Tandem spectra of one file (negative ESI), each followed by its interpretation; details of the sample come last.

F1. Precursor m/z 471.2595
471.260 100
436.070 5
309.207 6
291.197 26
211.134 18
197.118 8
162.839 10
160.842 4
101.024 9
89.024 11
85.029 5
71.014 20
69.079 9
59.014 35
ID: Composition C24H39O9-; not identified further. Confidence 0.99. Collision energy 27.5.
Annotated peaks: 471.260 precursor; 309.207 C18H29O4-; 291.197 C18H27O3-; 211.134 C12H19O3-; 197.118 C11H17O3-; 101.024 C4H5O3-; 89.024 C3H5O3-; 85.029 C4H5O2-; 71.014 C3H3O2-; 59.014 C2H3O2-

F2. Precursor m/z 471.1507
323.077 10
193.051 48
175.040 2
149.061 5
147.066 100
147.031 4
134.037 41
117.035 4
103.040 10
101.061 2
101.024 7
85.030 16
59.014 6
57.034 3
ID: Likely formula C21H28O12 ([M-H]-, ion C21H27O12-). Likely class: Cinnamic acids and derivatives. Confidence 0.97. Collision energy 27.5.
Annotated peaks: 323.077 C15H15O8-; 193.051 C10H9O4-; 149.061 C9H9O2-; 147.066 C6H11O4-; 134.037 C8H6O2-•; 103.040 C4H7O3-; 101.024 C4H5O3-; 85.030 C4H5O2-; 59.014 C2H3O2-

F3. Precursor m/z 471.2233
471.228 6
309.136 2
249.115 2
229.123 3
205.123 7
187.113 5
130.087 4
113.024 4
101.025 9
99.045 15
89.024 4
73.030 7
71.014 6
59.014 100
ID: Ion formula probably C23H35O10-. Confidence 0.70. Collision energy 27.5.
Annotated peaks: 471.228 precursor; 205.123 C13H17O2-; 187.113 C13H15O-; 113.024 C5H5O3-; 101.025 C4H5O3-; 99.045 C5H7O2-; 73.030 C3H5O2-; 71.014 C3H3O2-; 59.014 C2H3O2-

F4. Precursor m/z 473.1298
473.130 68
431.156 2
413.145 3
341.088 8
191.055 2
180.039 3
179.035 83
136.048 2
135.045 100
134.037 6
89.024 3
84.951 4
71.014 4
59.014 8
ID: Likely formula C20H26O13 ([M-H]-, ion C20H25O13-). Likely class: Organooxygen compounds. Confidence 0.99. Collision energy 27.5.
Annotated peaks: 473.130 precursor; 341.088 C15H17O9-; 179.035 C9H7O4-; 135.045 C8H7O2-; 59.014 C2H3O2-

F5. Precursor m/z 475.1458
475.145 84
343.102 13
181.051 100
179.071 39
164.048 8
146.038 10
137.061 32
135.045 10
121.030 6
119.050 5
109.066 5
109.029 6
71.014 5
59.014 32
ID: Likely formula C20H28O13 ([M-H]-, ion C20H27O13-). Confidence 0.96. Collision energy 27.5.
Annotated peaks: 475.145 precursor; 181.051 C9H9O4-; 179.071 C10H11O3-; 146.038 C9H6O2-•; 137.061 C8H9O2-; 135.045 C8H7O2-; 121.030 C7H5O2-; 119.050 C8H7O-; 109.066 C7H9O-; 109.029 C6H5O2-; 71.014 C3H3O2-; 59.014 C2H3O2-

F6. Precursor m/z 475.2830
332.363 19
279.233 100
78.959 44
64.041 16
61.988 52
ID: Composition C24H44O7P-; not identified further. Likely class: Glycerophospholipids. Confidence 0.91. Collision energy 27.5.
Annotated peaks: 279.233 C18H31O2-; 78.959 O3P-

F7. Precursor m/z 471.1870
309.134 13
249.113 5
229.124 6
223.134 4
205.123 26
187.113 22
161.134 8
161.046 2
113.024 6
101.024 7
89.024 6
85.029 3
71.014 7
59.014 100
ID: Likely formula C22H32O11 ([M-H]-, ion C22H31O11-). Likely class: Prenol lipids. Confidence 0.98. Collision energy 27.5.
Annotated peaks: 309.134 C16H21O6-; 249.113 C14H17O4-; 229.124 C15H17O2-; 205.123 C13H17O2-; 187.113 C13H15O-; 161.134 C12H17-; 113.024 C5H5O3-; 101.024 C4H5O3-; 89.024 C3H5O3-; 71.014 C3H3O2-; 59.014 C2H3O2-

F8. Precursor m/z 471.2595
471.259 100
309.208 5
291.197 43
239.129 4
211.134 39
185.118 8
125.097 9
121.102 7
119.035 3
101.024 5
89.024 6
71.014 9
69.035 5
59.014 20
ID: Likely formula C24H40O9 ([M-H]-, ion C24H39O9-). Likely class: Fatty Acyls. Confidence 1.00. Collision energy 27.5.
Annotated peaks: 471.259 precursor; 309.208 C18H29O4-; 291.197 C18H27O3-; 239.129 C13H19O4-; 211.134 C12H19O3-; 185.118 C10H17O3-; 125.097 C8H13O-; 121.102 C9H13-; 119.035 C4H7O4-; 101.024 C4H5O3-; 89.024 C3H5O3-; 71.014 C3H3O2-; 69.035 C4H5O-; 59.014 C2H3O2-

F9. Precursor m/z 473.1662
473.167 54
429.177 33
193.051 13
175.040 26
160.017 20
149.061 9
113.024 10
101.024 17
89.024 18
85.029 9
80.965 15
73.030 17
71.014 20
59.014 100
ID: Likely formula C21H30O12 ([M-H]-, ion C21H29O12-). Confidence 0.98. Collision energy 27.5.
Annotated peaks: 473.167 precursor; 429.177 C20H29O10- (loss of CO2); 193.051 C10H9O4-; 175.040 C10H7O3-; 149.061 C9H9O2-; 113.024 C5H5O3-; 101.024 C4H5O3-; 89.024 C3H5O3-; 85.029 C4H5O2-; 73.030 C3H5O2-; 71.014 C3H3O2-; 59.014 C2H3O2-

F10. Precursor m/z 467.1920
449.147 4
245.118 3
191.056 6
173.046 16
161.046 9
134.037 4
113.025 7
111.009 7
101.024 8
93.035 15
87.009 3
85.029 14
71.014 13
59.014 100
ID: Likely formula C23H32O10 ([M-H]-, ion C23H31O10-). Confidence 0.79. Collision energy 27.5.
Annotated peaks: 191.056 C7H11O6-; 173.046 C7H9O5-; 161.046 C6H9O5-; 113.025 C5H5O3-; 111.009 C5H3O3-; 101.024 C4H5O3-; 93.035 C6H5O-; 85.029 C4H5O2-; 71.014 C3H3O2-; 59.014 C2H3O2-

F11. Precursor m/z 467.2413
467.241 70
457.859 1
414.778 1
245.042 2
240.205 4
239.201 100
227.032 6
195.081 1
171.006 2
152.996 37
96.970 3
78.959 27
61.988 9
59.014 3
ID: Level 3: LPG 15:1 | C21H41O9P | [M-H]-. Collision energy 27.5.
Annotated peaks: 467.241 precursor; 239.201 C15H27O2-; 227.032 C6H12O7P-; 152.996 C3H6O5P-; 78.959 O3P-

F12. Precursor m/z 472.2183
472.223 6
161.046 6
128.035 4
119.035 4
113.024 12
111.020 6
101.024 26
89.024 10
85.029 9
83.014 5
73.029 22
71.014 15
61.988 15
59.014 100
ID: Composition C22H34NO10-; not identified further. Confidence 0.95. Collision energy 27.5.
Annotated peaks: 472.223 precursor; 161.046 C6H9O5-; 128.035 C5H6NO3-; 113.024 C5H5O3-; 101.024 C4H5O3-; 89.024 C3H5O3-; 85.029 C4H5O2-; 83.014 C4H3O2-; 73.029 C3H5O2-; 71.014 C3H3O2-; 59.014 C2H3O2-

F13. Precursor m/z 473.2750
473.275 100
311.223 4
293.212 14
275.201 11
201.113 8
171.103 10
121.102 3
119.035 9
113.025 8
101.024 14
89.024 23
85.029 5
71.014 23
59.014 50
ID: Likely formula C24H42O9 ([M-H]-, ion C24H41O9-). Likely class: Fatty Acyls. Confidence 0.97. Collision energy 27.5.
Annotated peaks: 473.275 precursor; 311.223 C18H31O4-; 293.212 C18H29O3-; 275.201 C18H27O2-; 201.113 C10H17O4-; 171.103 C9H15O3-; 121.102 C9H13-; 119.035 C4H7O4-; 113.025 C5H5O3-; 101.024 C4H5O3-; 89.024 C3H5O3-; 85.029 C4H5O2-; 71.014 C3H3O2-; 59.014 C2H3O2-

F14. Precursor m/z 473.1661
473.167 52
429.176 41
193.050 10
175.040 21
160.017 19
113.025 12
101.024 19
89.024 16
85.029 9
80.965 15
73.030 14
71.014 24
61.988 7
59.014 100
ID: Likely formula C21H30O12 ([M-H]-, ion C21H29O12-). Confidence 0.99. Collision energy 27.5.
Annotated peaks: 473.167 precursor; 429.176 C20H29O10- (loss of CO2); 193.050 C10H9O4-; 175.040 C10H7O3-; 113.025 C5H5O3-; 101.024 C4H5O3-; 89.024 C3H5O3-; 85.029 C4H5O2-; 73.030 C3H5O2-; 71.014 C3H3O2-; 59.014 C2H3O2-

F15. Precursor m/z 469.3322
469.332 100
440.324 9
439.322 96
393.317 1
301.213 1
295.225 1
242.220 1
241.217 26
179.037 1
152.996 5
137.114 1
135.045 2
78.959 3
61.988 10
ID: Composition C30H45O4-; not identified further. Confidence 1.00. Collision energy 27.5.
Annotated peaks: 469.332 precursor; 439.322 C29H43O3- (loss of CH2O); 241.217 C15H29O2-

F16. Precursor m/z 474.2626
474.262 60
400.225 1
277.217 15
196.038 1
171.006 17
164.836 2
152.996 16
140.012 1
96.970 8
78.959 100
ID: lysophosphatidylethanolamine; LPE 18:3; C23H42NO7P; [M-H]-. Collision energy 27.5.
Annotated peaks: 474.262 precursor; 277.217 C18H29O2-; 171.006 C3H8O6P-; 152.996 C3H6O5P-; 96.970 H2O4P-; 78.959 O3P-

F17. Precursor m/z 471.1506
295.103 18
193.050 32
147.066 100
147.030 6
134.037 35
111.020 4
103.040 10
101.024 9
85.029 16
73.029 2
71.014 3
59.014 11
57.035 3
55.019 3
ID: Likely formula C21H28O12 ([M-H]-, ion C21H27O12-). Likely class: Cinnamic acids and derivatives. Confidence 0.97. Collision energy 27.5.
Annotated peaks: 295.103 C11H19O9-; 193.050 C10H9O4-; 147.066 C6H11O4-; 147.030 C5H7O5-; 134.037 C8H6O2-•; 103.040 C4H7O3-; 101.024 C4H5O3-; 85.029 C4H5O2-; 59.014 C2H3O2-

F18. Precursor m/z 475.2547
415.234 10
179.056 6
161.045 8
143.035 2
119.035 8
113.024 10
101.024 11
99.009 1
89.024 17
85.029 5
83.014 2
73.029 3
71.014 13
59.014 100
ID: Composition C23H39O10-; not identified further. Confidence 0.99. Collision energy 27.5.
Annotated peaks: 415.234 C21H35O8- (loss of C2H4O2); 179.056 C6H11O6-; 161.045 C6H9O5-; 119.035 C4H7O4-; 113.024 C5H5O3-; 101.024 C4H5O3-; 89.024 C3H5O3-; 85.029 C4H5O2-; 71.014 C3H3O2-; 59.014 C2H3O2-

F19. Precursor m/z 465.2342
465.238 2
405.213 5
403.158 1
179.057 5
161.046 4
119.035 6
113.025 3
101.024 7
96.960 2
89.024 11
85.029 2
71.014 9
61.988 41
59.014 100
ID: Composition C21H37O11-; not identified further. Confidence 0.99. Collision energy 27.5.
Annotated peaks: 465.238 precursor; 405.213 C19H33O9- (loss of C2H4O2); 179.057 C6H11O6-; 119.035 C4H7O4-; 101.024 C4H5O3-; 89.024 C3H5O3-; 71.014 C3H3O2-; 59.014 C2H3O2-

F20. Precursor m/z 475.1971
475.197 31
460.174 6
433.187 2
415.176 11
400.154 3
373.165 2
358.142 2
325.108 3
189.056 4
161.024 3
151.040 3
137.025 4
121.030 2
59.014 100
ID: Composition C25H31O9-; not identified further. Confidence 1.00. Collision energy 27.5.
Annotated peaks: 475.197 precursor; 415.176 C23H27O7- (loss of C2H4O2); 59.014 C2H3O2-

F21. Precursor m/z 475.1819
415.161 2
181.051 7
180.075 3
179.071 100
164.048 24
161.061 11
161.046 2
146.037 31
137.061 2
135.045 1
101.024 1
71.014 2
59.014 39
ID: Composition C21H31O12-; not identified further. Confidence 0.98. Collision energy 27.5.
Annotated peaks: 181.051 C9H9O4-; 179.071 C10H11O3-; 164.048 C9H8O3-•; 161.061 C10H9O2-; 146.037 C9H6O2-•; 59.014 C2H3O2-
Candidates for C19H28O10 [M+CH3COO]-, with the chance of each: 0.24 COc1cc(C=CCO)ccc1OC(CO)COC1OC(CO)C(O)C(O)C1O; 0.04 COc1cc(C=CCOC(CO)COC2OC(CO)C(O)C(O)C2O)ccc1O; 0.72 other

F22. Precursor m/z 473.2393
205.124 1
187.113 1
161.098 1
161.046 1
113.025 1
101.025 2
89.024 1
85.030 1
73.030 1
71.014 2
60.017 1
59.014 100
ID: Ion formula probably C23H37O10-. Confidence 0.51. Collision energy 27.5.
Annotated peaks: 59.014 C2H3O2-

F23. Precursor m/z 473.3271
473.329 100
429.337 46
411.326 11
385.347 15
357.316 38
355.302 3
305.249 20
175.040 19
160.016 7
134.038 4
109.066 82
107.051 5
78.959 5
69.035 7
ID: Likely formula C29H46O5 ([M-H]-, ion C29H45O5-). Confidence 0.97. Collision energy 27.5.
Annotated peaks: 473.329 precursor; 429.337 C28H45O3- (loss of CO2); 385.347 C27H45O- (loss of C2O4); 357.316 C25H41O-; 355.302 C25H39O-; 305.249 C20H33O2-; 175.040 C10H7O3-; 109.066 C7H9O-; 107.051 C7H7O-; 69.035 C4H5O-

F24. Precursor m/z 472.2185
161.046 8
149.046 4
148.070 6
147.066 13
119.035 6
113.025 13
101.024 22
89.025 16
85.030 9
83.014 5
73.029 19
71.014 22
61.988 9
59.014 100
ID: Composition C22H34NO10-; not identified further. Confidence 0.95. Collision energy 27.5.
Annotated peaks: 161.046 C6H9O5-; 149.046 C5H9O5-; 147.066 C6H11O4-; 119.035 C4H7O4-; 113.025 C5H5O3-; 101.024 C4H5O3-; 89.025 C3H5O3-; 85.030 C4H5O2-; 83.014 C4H3O2-; 73.029 C3H5O2-; 71.014 C3H3O2-; 59.014 C2H3O2-

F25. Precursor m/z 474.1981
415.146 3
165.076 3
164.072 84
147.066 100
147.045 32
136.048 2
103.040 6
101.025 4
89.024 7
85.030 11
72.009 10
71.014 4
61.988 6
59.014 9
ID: The ion is best explained as C21H32NO11-. Collision energy 27.5.
Annotated peaks: 164.072 C9H10NO2-; 147.066 C6H11O4-; 147.045 C9H7O2-; 103.040 C4H7O3-; 101.025 C4H5O3-; 89.024 C3H5O3-; 85.030 C4H5O2-; 72.009 C2H2NO2-; 71.014 C3H3O2-; 59.014 C2H3O2-

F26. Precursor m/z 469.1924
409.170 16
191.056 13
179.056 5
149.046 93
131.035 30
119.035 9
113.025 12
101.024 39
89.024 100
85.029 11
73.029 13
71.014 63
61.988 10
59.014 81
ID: Composition C19H33O13-; not identified further. Confidence 0.99. Collision energy 27.5.
Annotated peaks: 191.056 C7H11O6-; 179.056 C6H11O6-; 149.046 C5H9O5-; 131.035 C5H7O4-; 119.035 C4H7O4-; 113.025 C5H5O3-; 101.024 C4H5O3-; 89.024 C3H5O3-; 85.029 C4H5O2-; 73.029 C3H5O2-; 71.014 C3H3O2-; 59.014 C2H3O2-

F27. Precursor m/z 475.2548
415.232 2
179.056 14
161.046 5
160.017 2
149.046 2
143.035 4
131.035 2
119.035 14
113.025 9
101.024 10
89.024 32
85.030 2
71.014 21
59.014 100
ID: Composition C23H39O10-; not identified further. Confidence 0.99. Collision energy 27.5.
Annotated peaks: 179.056 C6H11O6-; 161.046 C6H9O5-; 119.035 C4H7O4-; 113.025 C5H5O3-; 101.024 C4H5O3-; 89.024 C3H5O3-; 71.014 C3H3O2-; 59.014 C2H3O2-

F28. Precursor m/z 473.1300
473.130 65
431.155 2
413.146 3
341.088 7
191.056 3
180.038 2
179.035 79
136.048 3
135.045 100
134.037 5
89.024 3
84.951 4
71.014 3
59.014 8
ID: Likely formula C20H26O13 ([M-H]-, ion C20H25O13-). Likely class: Organooxygen compounds. Confidence 0.99. Collision energy 27.5.
Annotated peaks: 473.130 precursor; 341.088 C15H17O9-; 179.035 C9H7O4-; 135.045 C8H7O2-; 59.014 C2H3O2-

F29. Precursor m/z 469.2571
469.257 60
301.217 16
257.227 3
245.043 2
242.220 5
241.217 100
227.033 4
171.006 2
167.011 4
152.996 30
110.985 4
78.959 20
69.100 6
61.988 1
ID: [M-H]- of LPG 15:0, C21H43O9P (rule-based lipid annotation). Collision energy 27.5.
Annotated peaks: 469.257 precursor; 241.217 C15H29O2-; 152.996 C3H6O5P-; 78.959 O3P-

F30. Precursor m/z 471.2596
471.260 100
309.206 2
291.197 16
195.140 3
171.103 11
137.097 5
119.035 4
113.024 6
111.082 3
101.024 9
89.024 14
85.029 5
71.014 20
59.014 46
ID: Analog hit: 12:4+3O fatty acyl hexoside | O=C(O)CC1CCC(=O)C1CC=CCCOC1OC(CO)C(O)C(O)C1O | [M-H]- | delta +84.0939 | +C6H12. So [M-H]- of C24H40O9. The scaffold is a hypothesis. Collision energy 27.5.
Annotated peaks: 471.260 precursor; 291.197 C18H27O3-; 119.035 C4H7O4-; 113.024 C5H5O3-; 101.024 C4H5O3-; 89.024 C3H5O3-; 85.029 C4H5O2-; 71.014 C3H3O2-; 59.014 C2H3O2-

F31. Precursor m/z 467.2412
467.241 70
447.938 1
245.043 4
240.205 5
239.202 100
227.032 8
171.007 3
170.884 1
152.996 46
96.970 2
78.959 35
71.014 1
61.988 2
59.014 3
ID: Lipid: LPG 15:1 (C21H41O9P, [M-H]-). Double-bond position and branching are not determined. Collision energy 27.5.
Annotated peaks: 467.241 precursor; 245.043 C6H14O8P-; 239.202 C15H27O2-; 227.032 C6H12O7P-; 152.996 C3H6O5P-; 78.959 O3P-

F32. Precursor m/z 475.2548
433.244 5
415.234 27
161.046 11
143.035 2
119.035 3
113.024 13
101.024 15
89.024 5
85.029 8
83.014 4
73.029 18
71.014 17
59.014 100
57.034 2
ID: Level 3: related to the [M+CH3COO]- ion of a known compound, CC(O)C=CC1C(C)C(OC2OC(CO)C(O)C(O)C2O)C(O)CC1(C)C, with +C2H2 (+26.0157 Da). Ion C23H39O10-, neutral C21H36O8. Suggests C2H2 more (two carbons and a double bond). The link is tentative. Collision energy 27.5.
Annotated peaks: 415.234 C21H35O8- (loss of C2H4O2); 161.046 C6H9O5-; 143.035 C6H7O4-; 113.024 C5H5O3-; 101.024 C4H5O3-; 89.024 C3H5O3-; 85.029 C4H5O2-; 83.014 C4H3O2-; 73.029 C3H5O2-; 71.014 C3H3O2-; 59.014 C2H3O2-

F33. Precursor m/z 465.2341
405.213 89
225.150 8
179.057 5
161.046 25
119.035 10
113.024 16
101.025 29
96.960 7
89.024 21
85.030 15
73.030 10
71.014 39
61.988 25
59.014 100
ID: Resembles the [M+HCOO]- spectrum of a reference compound (CC(O)C=CC1(O)C(C)C(O)C(OC2OC(CO)C(O)C(O)C2O)CC1(C)C, m/z 451.2185); the precursor differs by +CH2. Formula C20H36O9, [M+HCOO]-. Likely change: one more CH2 (methylated form or homolog). Treat the relationship as a lead only. Collision energy 27.5.
Annotated peaks: 405.213 C19H33O9- (loss of C2H4O2); 179.057 C6H11O6-; 161.046 C6H9O5-; 119.035 C4H7O4-; 113.024 C5H5O3-; 101.025 C4H5O3-; 89.024 C3H5O3-; 85.030 C4H5O2-; 73.030 C3H5O2-; 71.014 C3H3O2-; 59.014 C2H3O2-

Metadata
Study organism: Rostellularia procumbens
Acquired on: Q Exactive
Data set: Reference metabolome of Rostellularia procumbens, several tissues, redundant spectra removed
